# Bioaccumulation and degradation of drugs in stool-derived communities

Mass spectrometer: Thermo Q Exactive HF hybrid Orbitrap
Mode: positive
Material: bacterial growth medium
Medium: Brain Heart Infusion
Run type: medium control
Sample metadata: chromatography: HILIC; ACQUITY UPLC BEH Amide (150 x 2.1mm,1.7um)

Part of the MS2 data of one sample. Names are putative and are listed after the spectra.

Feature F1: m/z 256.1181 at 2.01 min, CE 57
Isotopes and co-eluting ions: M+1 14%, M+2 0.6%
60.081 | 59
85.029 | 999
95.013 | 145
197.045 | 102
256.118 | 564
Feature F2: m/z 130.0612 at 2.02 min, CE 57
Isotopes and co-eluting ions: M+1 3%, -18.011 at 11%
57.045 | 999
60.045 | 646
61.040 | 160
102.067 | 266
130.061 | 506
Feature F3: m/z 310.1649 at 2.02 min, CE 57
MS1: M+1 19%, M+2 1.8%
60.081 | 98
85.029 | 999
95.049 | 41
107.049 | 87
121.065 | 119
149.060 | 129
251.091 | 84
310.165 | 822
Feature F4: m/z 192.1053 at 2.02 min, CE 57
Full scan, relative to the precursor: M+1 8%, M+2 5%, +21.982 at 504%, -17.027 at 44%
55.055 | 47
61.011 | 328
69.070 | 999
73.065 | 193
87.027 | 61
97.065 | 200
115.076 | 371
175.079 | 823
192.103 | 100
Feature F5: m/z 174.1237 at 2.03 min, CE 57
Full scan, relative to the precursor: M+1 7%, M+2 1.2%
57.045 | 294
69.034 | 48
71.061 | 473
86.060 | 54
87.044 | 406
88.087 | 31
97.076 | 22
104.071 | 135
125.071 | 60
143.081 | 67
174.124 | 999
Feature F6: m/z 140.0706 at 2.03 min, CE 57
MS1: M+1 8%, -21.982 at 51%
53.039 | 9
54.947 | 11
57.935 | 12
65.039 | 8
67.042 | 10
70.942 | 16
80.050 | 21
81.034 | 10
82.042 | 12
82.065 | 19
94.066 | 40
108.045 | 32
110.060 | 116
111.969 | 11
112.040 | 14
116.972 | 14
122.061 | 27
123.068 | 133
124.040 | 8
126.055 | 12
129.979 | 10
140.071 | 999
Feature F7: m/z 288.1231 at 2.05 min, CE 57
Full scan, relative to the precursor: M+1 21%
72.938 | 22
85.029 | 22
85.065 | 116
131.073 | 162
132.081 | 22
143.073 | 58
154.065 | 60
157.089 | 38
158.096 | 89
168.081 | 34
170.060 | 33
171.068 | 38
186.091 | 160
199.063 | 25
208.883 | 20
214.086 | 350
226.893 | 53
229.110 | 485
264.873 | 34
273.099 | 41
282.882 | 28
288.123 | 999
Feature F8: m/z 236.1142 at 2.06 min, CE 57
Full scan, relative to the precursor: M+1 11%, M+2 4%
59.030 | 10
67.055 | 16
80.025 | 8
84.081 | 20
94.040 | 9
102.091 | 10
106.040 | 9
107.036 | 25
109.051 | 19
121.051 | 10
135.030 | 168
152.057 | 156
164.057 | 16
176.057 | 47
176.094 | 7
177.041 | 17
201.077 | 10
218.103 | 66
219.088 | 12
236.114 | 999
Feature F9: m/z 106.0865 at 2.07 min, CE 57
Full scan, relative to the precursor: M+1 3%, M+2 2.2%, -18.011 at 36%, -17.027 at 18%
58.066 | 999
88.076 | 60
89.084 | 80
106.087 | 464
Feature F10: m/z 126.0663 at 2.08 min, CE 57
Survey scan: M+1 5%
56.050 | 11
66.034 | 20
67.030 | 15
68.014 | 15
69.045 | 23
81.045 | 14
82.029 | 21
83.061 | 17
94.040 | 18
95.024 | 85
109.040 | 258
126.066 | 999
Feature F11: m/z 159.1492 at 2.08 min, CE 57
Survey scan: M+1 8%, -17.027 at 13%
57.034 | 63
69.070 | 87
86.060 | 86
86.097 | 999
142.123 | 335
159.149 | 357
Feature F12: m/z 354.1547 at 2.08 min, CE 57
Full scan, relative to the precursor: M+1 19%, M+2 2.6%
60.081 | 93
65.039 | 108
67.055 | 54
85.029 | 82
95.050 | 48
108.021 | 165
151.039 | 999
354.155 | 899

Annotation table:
F1 (256.1181): Ion formula C12H18NO5+; adduct and structure open.
Fragment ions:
256.118 = C12H18NO5+ precursor
197.045 = C9H9O5+
95.013 = C5H3O2+
85.029 = C4H5O2+
60.081 = C3H10N+
F2 (130.0612): Ion C4H8N3O2+, likely [M+H]+ of C4H7N3O2; structure open.
Fragment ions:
130.061 = C4H8N3O2+ precursor
102.067 = C3H8N3O+
60.045 = C2H6NO+
57.045 = C2H5N2+
Structure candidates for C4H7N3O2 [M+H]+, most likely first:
2-amino-4-hydroxy-3-methyl-4H-imidazol-5-one, CN1C(=N)NC(=O)C1O, p=33%
5-hydroxy-2-methyliminoimidazolidin-4-one, CN=C1NC(=O)C(O)N1, p=4%
something else, p=63%
F3 (310.1649): Ion formula C16H24NO5+; adduct and structure open.
Fragment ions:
310.165 = C16H24NO5+ precursor
251.091 = C13H15O5+
149.060 = C9H9O2+
121.065 = C8H9O+
107.049 = C7H7O+
95.049 = C6H7O+
85.029 = C4H5O2+
60.081 = C3H10N+
F4 (192.1053): Ion formula C8H18NO2S+; adduct and structure open. (p = 1.00).
Fragment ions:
175.079 = C8H15O2S+
115.076 = C6H11O2+
97.065 = C6H9O+
87.027 = C4H7S+
73.065 = C4H9O+
69.070 = C5H9+
61.011 = C2H5S+
55.055 = C4H7+
F5 (174.1237): Ion C7H16N3O2+, likely [M+H]+ of C7H15N3O2; structure open. Likely class: Carboxylic acids and derivatives.
Fragment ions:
174.124 = C7H16N3O2+ precursor
143.081 = C6H11N2O2+
125.071 = C6H9N2O+
104.071 = C4H10NO2+
97.076 = C5H9N2+
88.087 = C3H10N3+
87.044 = C4H7O2+
86.060 = C4H8NO+
71.061 = C3H7N2+
69.034 = C4H5O+
57.045 = C2H5N2+
Structure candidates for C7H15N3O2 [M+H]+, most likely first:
CN=C(NC)NCCCC(=O)O (in silico), p=21%
something else, p=79%
F6 (140.0706): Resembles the [M+H]+ spectrum of 3-pyridinemethanol (OCc1cccnc1, m/z 110.0600); the precursor differs by +CH2O. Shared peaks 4, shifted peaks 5. Ion C7H10NO2+, neutral C7H9NO2. The formula is firmer than the structure.
Fragment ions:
140.071 = C7H10NO2+ precursor
123.068 = C7H9NO+•
122.061 = C7H8NO+
110.060 = C6H8NO+
108.045 = C6H6NO+
80.050 = C5H6N+
65.039 = C5H5+
53.039 = C4H5+
F7 (288.1231): Ion formula C16H18NO4+; adduct and structure open. (p = 0.98).
Fragment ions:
288.123 = C16H18NO4+ precursor
229.110 = C14H15NO2+•
214.086 = C13H12NO2+
186.091 = C12H12NO+
170.060 = C11H8NO+
168.081 = C12H10N+
158.096 = C11H12N+
154.065 = C11H8N+
143.073 = C10H9N+•
132.081 = C9H10N+
131.073 = C9H9N+•
85.065 = C5H9O+
85.029 = C4H5O2+
F8 (236.1142): Ion C10H14N5O2+, likely [M+H]+ of C10H13N5O2; structure open. Likely class: Imidazopyrimidines. (p = 0.95).
Fragment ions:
236.114 = C10H14N5O2+ precursor
219.088 = C10H11N4O2+
201.077 = C10H9N4O+
177.041 = C7H5N4O2+
176.094 = C8H10N5+
176.057 = C7H6N5O+
164.057 = C6H6N5O+
152.057 = C5H6N5O+
135.030 = C5H3N4O+
121.051 = C5H5N4+
109.051 = C4H5N4+
107.036 = C4H3N4+
106.040 = C5H4N3+
94.040 = C4H4N3+
84.081 = C5H10N+
80.025 = C3H2N3+
67.055 = C5H7+
Structure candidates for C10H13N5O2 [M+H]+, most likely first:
CC(=CCNc1nc(O)nc2[nH]cnc12)CO, p=6%
CC(C)C(=O)COc1nc(N)nc2nc[nH]c12, p=5%
something else, p=89%
F9 (106.0865): Ion C4H12NO2+, likely [M+H]+ of C4H11NO2; structure open. (p = 0.92).
Fragment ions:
106.087 = C4H12NO2+ precursor
88.076 = C4H10NO+
58.066 = C3H8N+
Structure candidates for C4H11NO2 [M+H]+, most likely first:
2-hydroxy-N,N-dimethylethanamine oxide, C[N+](C)([O-])CCO, p=49%
something else, p=51%
F10 (126.0663): Ion C5H8N3O+, likely [M+H]+ of C5H7N3O; structure open. Likely class: Diazines. (p = 0.97).
Fragment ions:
126.066 = C5H8N3O+ precursor
109.040 = C5H5N2O+
95.024 = C4H3N2O+
94.040 = C4H4N3+
83.061 = C4H7N2+
82.029 = C4H4NO+
81.045 = C4H5N2+
69.045 = C3H5N2+
68.014 = C3H2NO+
67.030 = C3H3N2+
66.034 = C4H4N+
56.050 = C3H6N+
Structure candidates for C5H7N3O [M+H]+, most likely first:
3-Methylcytosine, Cn1c(N)ccnc1=O, p=30%
2-methoxypyrimidin-4-amine, COc1nccc(N)n1, p=4%
something else, p=66%
F11 (159.1492): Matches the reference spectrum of C3:0 Cadaverine. Formula C8H18N2O, ion [M+H]+, structure CCC(=O)NCCCCCN.
Fragment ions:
159.149 = C8H19N2O+ precursor
142.123 = C8H16NO+
86.097 = C5H12N+ (piece *CCCCCN)
86.060 = C4H8NO+ (piece *CNC(=O)CC)
69.070 = C5H9+
57.034 = C3H5O+
F12 (354.1547): Ion formula C17H24NO7+; adduct and structure open.
Fragment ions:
354.155 = C17H24NO7+ precursor
151.039 = C8H7O3+
108.021 = C6H4O2+•
95.050 = C6H7O+
85.029 = C4H5O2+
67.055 = C5H7+
65.039 = C5H5+
60.081 = C3H10N+
